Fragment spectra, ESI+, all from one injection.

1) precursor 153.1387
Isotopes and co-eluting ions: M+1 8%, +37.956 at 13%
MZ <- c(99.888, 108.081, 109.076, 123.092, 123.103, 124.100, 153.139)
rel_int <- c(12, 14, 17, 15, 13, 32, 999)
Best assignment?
Composition C9H17N2+; not identified further. It comes off at 172 s.
Peak assignments: 153.139 = C9H17N2+ (precursor); 123.092 = C7H11N2+ (C2H6 lost); 109.076 = C6H9N2+ (C3H8 lost); 108.081 = C7H10N+ (C2H7N lost)

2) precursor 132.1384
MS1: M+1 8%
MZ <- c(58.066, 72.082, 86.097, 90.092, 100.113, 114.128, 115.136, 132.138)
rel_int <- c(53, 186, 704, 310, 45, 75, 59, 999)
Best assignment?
Ion C7H18NO+, likely [M+H]+ of C7H17NO; structure open. Likely class: Organonitrogen compounds. It comes off at 175 s.
Peak assignments: 132.138 = C7H18NO+ (precursor); 114.128 = C7H16N+ (H2O lost); 100.113 = C6H14N+ (CH4O lost); 90.092 = C4H12NO+ (C3H6 lost); 86.097 = C5H12N+ (C2H6O lost); 72.082 = C4H10N+ (C3H8O lost); 58.066 = C3H8N+ (C4H10O lost)
Chance of each structure for C7H17NO [M+H]+: N-methyl-N-propylpropan-1-amine oxide, CCC[N+](C)([O-])CCC (in silico) 0.13; other 0.87

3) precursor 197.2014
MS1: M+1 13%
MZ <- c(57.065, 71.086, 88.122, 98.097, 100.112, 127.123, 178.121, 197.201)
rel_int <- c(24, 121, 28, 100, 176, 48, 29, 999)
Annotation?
Composition C12H25N2+; not identified further. It comes off at 180 s.
Peak assignments: 197.201 = C12H25N2+ (precursor); 127.123 = C7H15N2+ (C5H10 lost); 100.112 = C6H14N+ (C6H11N lost); 98.097 = C6H12N+ (C6H13N lost); 71.086 = C5H11+ (C7H14N2 lost)

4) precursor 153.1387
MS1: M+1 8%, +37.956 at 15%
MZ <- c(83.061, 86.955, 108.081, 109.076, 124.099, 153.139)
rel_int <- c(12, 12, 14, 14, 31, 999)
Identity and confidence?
Composition C9H17N2+; not identified further. It comes off at 181 s.
Peak assignments: 153.139 = C9H17N2+ (precursor); 109.076 = C6H9N2+ (C3H8 lost); 108.081 = C7H10N+ (C2H7N lost); 83.061 = C4H7N2+ (C5H10 lost)

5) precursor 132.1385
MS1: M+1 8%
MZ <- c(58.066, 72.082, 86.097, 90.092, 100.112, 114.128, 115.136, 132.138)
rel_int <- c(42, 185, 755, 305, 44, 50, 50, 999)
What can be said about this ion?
Composition C7H18NO+; not identified further. It comes off at 184 s.
Peak assignments: 132.138 = C7H18NO+ (precursor); 114.128 = C7H16N+ (H2O lost); 100.112 = C6H14N+ (CH4O lost); 90.092 = C4H12NO+ (C3H6 lost); 86.097 = C5H12N+ (C2H6O lost); 72.082 = C4H10N+ (C3H8O lost); 58.066 = C3H8N+ (C4H10O lost)

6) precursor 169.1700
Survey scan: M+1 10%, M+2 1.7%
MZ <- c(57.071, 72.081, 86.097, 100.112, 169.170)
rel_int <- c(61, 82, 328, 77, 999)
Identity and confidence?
Composition C10H21N2+; not identified further. It comes off at 184 s.
Peak assignments: 169.170 = C10H21N2+ (precursor); 100.112 = C6H14N+ (C4H7N lost); 86.097 = C5H12N+ (C5H9N lost); 72.081 = C4H10N+ (C6H11N lost); 57.071 = C4H9+ (C6H12N2 lost)

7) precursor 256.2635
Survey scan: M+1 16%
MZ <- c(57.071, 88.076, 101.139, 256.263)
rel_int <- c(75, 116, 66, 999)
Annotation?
Composition C16H34NO+; not identified further. It comes off at 185 s.
Peak assignments: 256.263 = C16H34NO+ (precursor); 88.076 = C4H10NO+ (C12H24 lost); 57.071 = C4H9+ (C12H25NO lost)
Chance of each structure for C16H33NO [M+H]+: Palmitamide, CCCCCCCCCCCCCCCC(N)=O 0.34; other 0.66

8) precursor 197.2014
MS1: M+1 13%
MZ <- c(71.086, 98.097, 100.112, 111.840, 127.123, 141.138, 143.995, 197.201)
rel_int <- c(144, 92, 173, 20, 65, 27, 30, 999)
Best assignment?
Composition C12H25N2+; not identified further. It comes off at 189 s.
Peak assignments: 197.201 = C12H25N2+ (precursor); 141.138 = C8H17N2+ (C4H8 lost); 127.123 = C7H15N2+ (C5H10 lost); 100.112 = C6H14N+ (C6H11N lost); 98.097 = C6H12N+ (C6H13N lost); 71.086 = C5H11+ (C7H14N2 lost)

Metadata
Organism: Homo sapiens
Acquired on: Thermo Scientific Q Exactive Orbitrap
Run details: treatment: intracerebroventricular transplantation of allogeneic neural stem cells; time: 12 months after transplantation; method: lipidomics positive mode; material: cerebrospinal fluid; clinical group: secondary progressive multiple sclerosis; time group: FU12
Data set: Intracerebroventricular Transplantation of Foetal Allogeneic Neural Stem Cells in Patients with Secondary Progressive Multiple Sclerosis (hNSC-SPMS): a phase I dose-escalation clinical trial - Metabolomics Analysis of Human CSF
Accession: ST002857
